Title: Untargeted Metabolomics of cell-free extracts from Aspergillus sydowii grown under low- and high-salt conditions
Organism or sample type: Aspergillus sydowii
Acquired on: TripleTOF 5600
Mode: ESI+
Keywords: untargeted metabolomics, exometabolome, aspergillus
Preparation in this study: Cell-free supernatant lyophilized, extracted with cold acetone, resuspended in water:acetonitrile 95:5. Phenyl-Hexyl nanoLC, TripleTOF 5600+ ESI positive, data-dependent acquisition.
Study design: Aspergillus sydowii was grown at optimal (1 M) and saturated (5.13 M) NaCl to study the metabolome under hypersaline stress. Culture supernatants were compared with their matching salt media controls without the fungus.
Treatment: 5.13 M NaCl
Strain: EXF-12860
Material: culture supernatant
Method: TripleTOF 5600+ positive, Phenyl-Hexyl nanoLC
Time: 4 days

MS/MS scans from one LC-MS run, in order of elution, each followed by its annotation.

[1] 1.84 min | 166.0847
98.977  0.01;
103.057  0.02;
119.025  0.01;
120.081  0.76 C8H10N+ loss of CH2O2;
121.064  0.48 C8H9O+ loss of CH3NO;
131.044  0.02;
131.053  0.01;
135.042  0.03;
137.054  0.04;
137.061  0.01;
148.066  0.06;
148.078  0.02;
149.062  0.07 C9H9O2+ loss of NH3;
150.047  0.01;
157.016  0.02;
166.086  1.00 precursor
Which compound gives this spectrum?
Likely formula C9H11NO2 ([M+H]+, ion C9H12NO2+).

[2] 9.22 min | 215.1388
57.071  0.02;
71.050  0.05 C4H7O+ loss of C6H12N2O2;
89.060  0.04;
109.102  0.16 C8H13+ loss of C2H6N2O3;
125.071  0.03;
127.111  1.00 C8H15O+ loss of C2H4N2O2;
139.111  0.02;
140.954  0.05;
141.103  0.03;
143.108  0.03;
145.121  0.02;
151.074  0.02;
157.033  0.08;
157.123  0.03;
158.963  0.05;
159.031  0.02;
159.118  0.02;
168.993  0.03;
169.061  0.31;
169.133  0.11 C9H17N2O+ loss of CH2O2;
173.029  0.02;
186.995  0.03;
187.145  0.04;
197.033  0.07;
197.081  0.04;
197.129  0.18 C10H17N2O2+ loss of H2O;
197.151  0.03;
215.141  0.58 precursor
Annotation?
Likely formula C10H18N2O3 ([M+H]+, ion C10H19N2O3+).

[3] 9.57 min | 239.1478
73.065  0.01;
89.060  0.29 C4H9O2+ loss of C6H14O4;
89.965  0.01;
123.000  0.01;
133.087  0.44 C6H13O3+ loss of C4H10O3;
151.033  0.01;
151.048  0.01;
151.095  0.03 C6H15O4+ loss of C4H8O2;
151.107  0.02;
175.037  0.02;
177.116  0.14;
195.125  0.07 C8H19O5+ loss of C2H4O;
197.921  0.01;
204.110  0.01;
221.087  0.06;
221.122  0.01;
221.143  0.01;
239.150  1.00 precursor
Identity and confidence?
[M+H]+ of C10H22O6: pentaethylene glycol, OCCOCCOCCOCCOCCO.
Candidates for C10H22O6 [M+H]+, with the chance of each: pentaethylene glycol, OCCOCCOCCOCCOCCO (0.91); none of these (0.09)

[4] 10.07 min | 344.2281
87.045  0.36 C4H7O2+;
131.065  0.11;
132.097  0.08;
157.085  0.06 C8H13O3+ loss of C6H21NO5;
175.098  0.86 C8H15O4+ loss of C6H19NO4;
201.131  0.10;
229.021  0.05;
244.155  0.08 C12H22NO4+ loss of C2H12O4;
255.951  0.11;
257.025  0.08;
263.151  1.00 C12H23O6+ loss of C2H11NO2;
263.183  0.05 C13H27O5+ loss of CH7NO3;
298.020  0.12;
298.090  0.22;
298.134  0.12;
326.064  0.05;
326.120  0.15;
326.146  0.09;
326.216  0.47 C14H32NO7+ loss of H2O
Best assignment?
Ion formula C14H34NO8+; adduct and structure open. Class: Organooxygen compounds.

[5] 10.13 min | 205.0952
114.043  0.01;
120.080  0.24 C8H10N+ loss of C3H3NO2;
131.048  0.02 C9H7O+ loss of C2H6N2O;
131.978  0.01;
132.078  0.05;
148.074  0.02 C9H10NO+ loss of C2H3NO;
149.023  0.02;
160.074  0.03 C10H10NO+ loss of CH3NO;
177.102  0.22 C10H13N2O+ loss of CO;
188.069  0.01 C11H10NO2+ loss of NH3;
205.098  1.00 precursor
Which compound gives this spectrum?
Likely formula C11H12N2O2 ([M+H]+, ion C11H13N2O2+).
Candidates for C11H12N2O2 [M+H]+, with the chance of each: O=C1CNC(=O)C(Cc2ccccc2)N1 (0.08); 3-methyl-3-phenylpiperazine-2,6-dione, CC1(c2ccccc2)NCC(=O)NC1=O (0.04); none of these (0.88)

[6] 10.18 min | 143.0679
55.020  0.03;
55.059  0.11;
69.071  0.58 C5H9+ loss of C2H2O3;
71.051  0.02;
73.065  0.08 C4H9O+ loss of C3H2O2;
75.023  0.04;
79.056  0.05 C6H7+ loss of CH2O2 + H2O;
83.085  0.07;
83.093  0.02;
84.960  0.09;
85.063  0.07 C5H9O+ loss of C2H2O2;
97.028  0.02;
97.066  0.24 C6H9O+ loss of CH2O2;
97.101  0.30;
98.974  0.05;
107.086  0.05;
115.075  0.13 C6H11O2+ loss of CO;
125.059  1.00 C7H9O2+ loss of H2O;
125.094  0.24;
143.070  0.36 precursor
What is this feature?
Ion formula C7H11O3+; adduct and structure open.

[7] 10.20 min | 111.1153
55.019  0.01;
55.055  0.06 C4H7+ loss of C4H8;
67.053  0.01;
69.071  0.54 C5H9+ loss of C3H6;
83.046  0.01;
83.084  0.03 C6H11+ loss of C2H4;
93.068  0.07;
111.116  1.00 precursor
Which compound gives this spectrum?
Ion formula C8H15+; adduct and structure open.

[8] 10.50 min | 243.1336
57.074  0.03;
71.083  0.01;
84.040  0.01;
86.096  0.09 C5H12N+ loss of C6H7NO4;
126.055  0.02;
129.065  0.10 C5H9N2O2+ loss of C6H10O2;
141.064  0.02;
155.142  0.02;
157.139  0.01;
169.133  0.05 C9H17N2O+ loss of C2H2O3;
183.049  0.03;
185.013  0.01;
185.126  0.53;
197.015  0.02;
197.042  0.03;
197.081  0.03;
197.129  0.92 C10H17N2O2+ loss of CH2O2;
198.139  0.03;
225.057  0.04;
225.122  1.00 C11H17N2O3+ loss of H2O;
243.134  0.45 precursor
Identity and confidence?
Likely formula C11H18N2O4 ([M+H]+, ion C11H19N2O4+). Class: Carboxylic acids and derivatives.

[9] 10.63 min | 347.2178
86.097  0.03;
128.107  0.04;
152.108  0.01;
158.115  0.01;
170.117  0.02;
185.131  0.01;
188.128  1.00 C9H18NO3+ loss of C7H13NO3;
189.129  0.01;
198.114  0.01;
199.177  0.01;
237.193  0.02;
241.196  0.01;
245.189  0.09 C12H25N2O3+ loss of C4H6O3;
259.114  0.02;
265.193  0.06 C15H25N2O2+ loss of CH6O4;
283.200  0.01;
287.197  0.07 C14H27N2O4+ loss of C2H4O2;
311.199  0.16 C16H27N2O4+ loss of 2 H2O;
316.210  0.02;
329.208  0.11 C16H29N2O5+ loss of H2O;
347.221  0.83 precursor
Best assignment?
Likely formula C16H30N2O6 ([M+H]+, ion C16H31N2O6+). Class: Carboxylic acids and derivatives.

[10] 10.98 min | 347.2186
86.097  0.03;
128.106  0.03;
152.107  0.03;
170.119  0.02;
188.129  1.00 C9H18NO3+ loss of C7H13NO3;
189.126  0.01;
198.112  0.01;
245.189  0.09 C12H25N2O3+ loss of C4H6O3;
249.127  0.01;
265.190  0.05 C15H25N2O2+ loss of CH6O4;
271.106  0.01;
287.197  0.06 C14H27N2O4+ loss of C2H4O2;
289.123  0.02;
301.218  0.01;
311.200  0.12 C16H27N2O4+ loss of 2 H2O;
329.153  0.01;
329.206  0.13 C16H29N2O5+ loss of H2O;
347.219  0.76 precursor
Annotation?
Likely formula C16H30N2O6 ([M+H]+, ion C16H31N2O6+). Class: Carboxylic acids and derivatives.

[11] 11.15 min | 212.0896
87.046  0.01;
108.045  0.03;
136.075  0.15 C8H10NO+ loss of C2H4O3;
148.074  0.03;
152.060  0.01;
164.074  0.08;
166.086  0.88 C9H12NO2+ loss of CH2O2;
184.096  0.03;
194.021  0.01;
194.049  0.03;
194.081  1.00 C10H12NO3+ loss of H2O;
195.074  0.01;
212.089  0.07
What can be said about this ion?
Likely formula C10H13NO4 ([M+H]+, ion C10H14NO4+).

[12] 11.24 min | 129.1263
55.942  0.01;
57.073  0.05;
59.050  0.02 C3H7O+ loss of C5H10;
69.071  0.25 C5H9+ loss of C3H8O;
71.054  0.02;
71.085  0.09 C5H11+ loss of C3H6O;
73.065  0.06 C4H9O+ loss of C4H8;
83.087  0.02 C6H11+ loss of C2H6O;
85.105  0.06;
96.961  0.09;
100.958  0.04;
111.083  0.04;
111.117  0.37 C8H15+ loss of H2O;
113.929  0.02;
129.128  1.00 precursor
What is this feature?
Ion formula C8H17O+; adduct and structure open.
